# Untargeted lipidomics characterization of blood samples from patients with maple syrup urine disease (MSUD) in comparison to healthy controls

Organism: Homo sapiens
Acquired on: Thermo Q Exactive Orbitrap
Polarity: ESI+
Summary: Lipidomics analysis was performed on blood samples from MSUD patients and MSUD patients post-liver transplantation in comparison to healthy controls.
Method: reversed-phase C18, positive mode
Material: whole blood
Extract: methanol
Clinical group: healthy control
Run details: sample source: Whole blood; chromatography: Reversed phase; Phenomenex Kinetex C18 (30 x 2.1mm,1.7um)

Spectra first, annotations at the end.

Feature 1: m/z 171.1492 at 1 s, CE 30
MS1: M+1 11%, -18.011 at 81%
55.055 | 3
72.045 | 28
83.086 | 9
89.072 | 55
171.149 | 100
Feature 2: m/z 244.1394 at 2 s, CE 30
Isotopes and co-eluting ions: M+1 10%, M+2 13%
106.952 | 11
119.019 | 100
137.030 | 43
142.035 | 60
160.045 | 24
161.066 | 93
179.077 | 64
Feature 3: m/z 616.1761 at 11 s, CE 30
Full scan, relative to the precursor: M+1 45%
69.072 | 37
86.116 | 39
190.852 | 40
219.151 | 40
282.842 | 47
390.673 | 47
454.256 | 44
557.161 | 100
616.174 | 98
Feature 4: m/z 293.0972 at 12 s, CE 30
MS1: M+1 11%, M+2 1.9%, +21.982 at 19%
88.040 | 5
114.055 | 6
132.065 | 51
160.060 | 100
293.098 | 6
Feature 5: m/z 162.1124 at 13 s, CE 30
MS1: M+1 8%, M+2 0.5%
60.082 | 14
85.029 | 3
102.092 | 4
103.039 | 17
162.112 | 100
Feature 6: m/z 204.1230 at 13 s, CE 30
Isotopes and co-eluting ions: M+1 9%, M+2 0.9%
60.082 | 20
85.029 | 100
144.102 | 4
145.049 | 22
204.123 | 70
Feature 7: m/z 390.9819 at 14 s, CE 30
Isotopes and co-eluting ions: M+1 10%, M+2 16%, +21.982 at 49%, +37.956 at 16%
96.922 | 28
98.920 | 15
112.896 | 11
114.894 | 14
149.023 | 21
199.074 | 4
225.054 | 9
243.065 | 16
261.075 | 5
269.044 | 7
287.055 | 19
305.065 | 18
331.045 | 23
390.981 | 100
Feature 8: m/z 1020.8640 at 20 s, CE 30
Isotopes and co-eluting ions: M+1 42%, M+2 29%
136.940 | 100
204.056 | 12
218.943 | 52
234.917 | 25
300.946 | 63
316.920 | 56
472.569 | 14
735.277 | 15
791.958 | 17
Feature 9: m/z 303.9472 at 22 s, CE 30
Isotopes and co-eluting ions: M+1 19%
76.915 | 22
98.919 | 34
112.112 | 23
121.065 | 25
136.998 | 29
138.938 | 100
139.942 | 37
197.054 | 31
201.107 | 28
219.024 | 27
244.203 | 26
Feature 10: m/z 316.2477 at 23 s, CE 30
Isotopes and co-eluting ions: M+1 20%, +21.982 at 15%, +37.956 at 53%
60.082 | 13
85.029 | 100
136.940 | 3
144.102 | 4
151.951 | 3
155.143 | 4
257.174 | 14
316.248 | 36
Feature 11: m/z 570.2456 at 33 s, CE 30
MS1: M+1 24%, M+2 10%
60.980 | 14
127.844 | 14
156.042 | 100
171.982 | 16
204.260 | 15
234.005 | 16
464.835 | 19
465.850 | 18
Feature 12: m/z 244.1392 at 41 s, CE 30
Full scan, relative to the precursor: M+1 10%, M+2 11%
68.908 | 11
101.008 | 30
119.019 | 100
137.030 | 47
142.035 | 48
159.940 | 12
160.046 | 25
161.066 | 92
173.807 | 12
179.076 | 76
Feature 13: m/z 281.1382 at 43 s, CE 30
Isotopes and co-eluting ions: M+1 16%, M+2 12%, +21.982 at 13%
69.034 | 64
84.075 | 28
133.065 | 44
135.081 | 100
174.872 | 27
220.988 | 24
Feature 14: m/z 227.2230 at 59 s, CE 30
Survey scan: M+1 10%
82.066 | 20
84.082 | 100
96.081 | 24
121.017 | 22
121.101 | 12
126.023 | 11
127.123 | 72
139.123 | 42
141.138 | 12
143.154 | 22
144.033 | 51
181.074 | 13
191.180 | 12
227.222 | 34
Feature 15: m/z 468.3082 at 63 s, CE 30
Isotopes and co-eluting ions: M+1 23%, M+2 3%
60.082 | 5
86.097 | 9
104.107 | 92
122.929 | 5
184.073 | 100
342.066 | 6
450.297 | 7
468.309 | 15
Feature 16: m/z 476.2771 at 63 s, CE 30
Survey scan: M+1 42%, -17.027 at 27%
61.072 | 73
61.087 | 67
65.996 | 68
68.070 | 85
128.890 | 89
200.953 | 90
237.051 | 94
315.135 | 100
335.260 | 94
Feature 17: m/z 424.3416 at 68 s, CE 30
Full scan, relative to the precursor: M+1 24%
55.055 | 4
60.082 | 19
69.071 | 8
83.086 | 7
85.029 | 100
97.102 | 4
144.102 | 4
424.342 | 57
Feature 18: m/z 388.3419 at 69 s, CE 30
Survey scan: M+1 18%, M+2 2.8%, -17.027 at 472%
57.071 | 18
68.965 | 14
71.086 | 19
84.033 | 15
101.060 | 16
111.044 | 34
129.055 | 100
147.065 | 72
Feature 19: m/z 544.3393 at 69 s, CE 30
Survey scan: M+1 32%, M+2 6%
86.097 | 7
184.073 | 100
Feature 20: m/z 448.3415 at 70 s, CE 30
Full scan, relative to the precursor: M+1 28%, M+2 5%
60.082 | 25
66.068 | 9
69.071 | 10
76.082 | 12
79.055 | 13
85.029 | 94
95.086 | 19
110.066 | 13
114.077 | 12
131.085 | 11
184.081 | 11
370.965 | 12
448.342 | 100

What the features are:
1 (171.1492): C9H19N2O+; most likely C9H18N2O as [M+H]+. No structure assigned.
Peaks:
  55.055: C4H7+
  72.045: C3H6NO+ loss of C6H13N
  83.086: C6H11+ loss of C3H8N2O
  89.072: C3H9N2O+ loss of C6H10
  171.149: C9H19N2O+ (precursor)
Ranked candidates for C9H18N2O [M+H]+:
  3-Cyclohexyl-1,1-dimethylurea, CN(C)C(=O)NC1CCCCC1, p=0.28
  something else, p=0.72
2 (244.1394): No annotation.
3 (616.1761): Not annotated.
4 (293.0972): C10H16N2O8, seen as [M+H]+. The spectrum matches EDTA, OC(=O)CN(CCN(CC(=O)O)CC(=O)O)CC(=O)O (MSI level 2).
Peaks:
  88.040: C3H6NO2+
  114.055: C5H8NO2+
  132.065: C5H10NO3+
  160.060: C6H10NO4+ from *CCN(CC(=O)O)CC(=O)O
  293.098: C10H17N2O8+ (precursor)
5 (162.1124): Composition C7H16NO3+; not identified further.
Peaks:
  60.082: C3H10N+
  85.029: C4H5O2+ loss of C3H11NO
  102.092: C5H12NO+ loss of C2H4O2
  103.039: C4H7O3+ loss of C3H9N
  162.112: C7H16NO3+ (precursor)
6 (204.1230): Composition C9H18NO4+; not identified further. Likely class: Carboxylic acids and derivatives.
Peaks:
  60.082: C3H10N+
  85.029: C4H5O2+
  144.102: C7H14NO2+ loss of C2H4O2
  145.049: C6H9O4+ loss of C3H9N
  204.123: C9H18NO4+ (precursor)
7 (390.9819): No annotation.
8 (1020.8640): Unassigned.
9 (303.9472): No annotation.
10 (316.2477): CAR 10:0, C17H33NO4, [M+H]+ (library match).
Peaks:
  60.082: C3H10N+
  85.029: C4H5O2+
  144.102: C7H14NO2+
  155.143: C10H19O+
  316.248: C17H34NO4+ (precursor)
11 (570.2456): No confident match or formula.
12 (244.1392): No annotation.
13 (281.1382): Composition C15H21O5+; not identified further.
Peaks:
  69.034: C4H5O+
  133.065: C9H9O+
  135.081: C9H11O+
Ranked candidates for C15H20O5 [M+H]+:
  C=C(C)C(=O)OC1CC2CC(CC3CCC(=O)O3)C1O2, p=0.12
  C=C(C)C(=O)OC1C2CCC(C3COC(=O)C32)C1OC, p=0.06
  C=C(C)C(=O)OC1C2CCC(C1OC)C1C(=O)OCC21, p=0.04
  something else, p=0.78
14 (227.2230): C12H27N4+; most likely C12H26N4 as [M+H]+. No structure assigned.
Peaks:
  82.066: C5H8N+
  84.082: C5H10N+
  96.081: C6H10N+
  121.101: C9H13+
  127.123: C7H15N2+
  139.123: C8H15N2+ loss of C4H12N2
  141.138: C8H17N2+ loss of C4H10N2
  143.154: C8H19N2+ loss of C4H8N2
  227.222: C12H27N4+ (precursor)
Ranked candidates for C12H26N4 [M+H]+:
  1,5,9,13-tetrazacyclohexadec-13-ene, C1=NCCCNCCCNCCCNCC1, p=0.28
  2-[4-(1,3-diazinan-2-yl)butyl]-1,3-diazinane, C1CNC(CCCCC2NCCCN2)NC1, p=0.06
  1,4,8,11-tetrazabicyclo[6.6.2]hexadecane, C1CNCCN2CCCNCCN(C1)CC2, p=0.05
  1-[4-(1,3-diazinan-2-yl)butyl]-1,3-diazinane, C1CNC(CCCCN2CCCNC2)NC1, p=0.03
  something else, p=0.58
15 (468.3082): Level 3: LPC 14:0 | C22H46NO7P | [M+H]+.
Peaks:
  60.082: C3H10N+
  86.097: C5H12N+
  104.107: C5H14NO+
  184.073: C5H15NO4P+
  468.309: C22H47NO7P+ (precursor)
16 (476.2771): lysophosphatidylethanolamine; LPE 18:3; C23H42NO7P; [M+H]+.
Peaks:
  335.260: C21H35O3+
17 (424.3416): Composition C25H46NO4+; not identified further. Likely class: Fatty Acyls.
Peaks:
  60.082: C3H10N+
  69.071: C5H9+
  83.086: C6H11+
  85.029: C4H5O2+
  144.102: C7H14NO2+
  424.342: C25H46NO4+ (precursor)
18 (388.3419): [M+NH4]+ of C22H42O4: Di(2-ethylhexyl) adipate, CCCCC(CC)COC(=O)CCCCC(=O)OCC(CC)CCCC. Likely class: Fatty Acyls.
Peaks:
  57.071: C4H9+ from *CCCC
  71.086: C5H11+
  101.060: C5H9O2+
  111.044: C6H7O2+
  129.055: C6H9O3+
Ranked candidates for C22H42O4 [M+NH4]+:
  Di(2-ethylhexyl) adipate, CCCCC(CC)COC(=O)CCCCC(=O)OCC(CC)CCCC, p=0.93
  something else, p=0.07
19 (544.3393): [M+H]+ of LPC 20:4, C28H50NO7P (rule-based lipid annotation). The chain is known only by its carbons and double bonds.
Peaks:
  86.097: C5H12N+
  184.073: C5H15NO4P+
20 (448.3415): Composition C27H46NO4+; not identified further.
Peaks:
  60.082: C3H10N+
  69.071: C5H9+
  79.055: C6H7+
  85.029: C4H5O2+
  95.086: C7H11+
  131.085: C10H11+
  448.342: C27H46NO4+ (precursor)
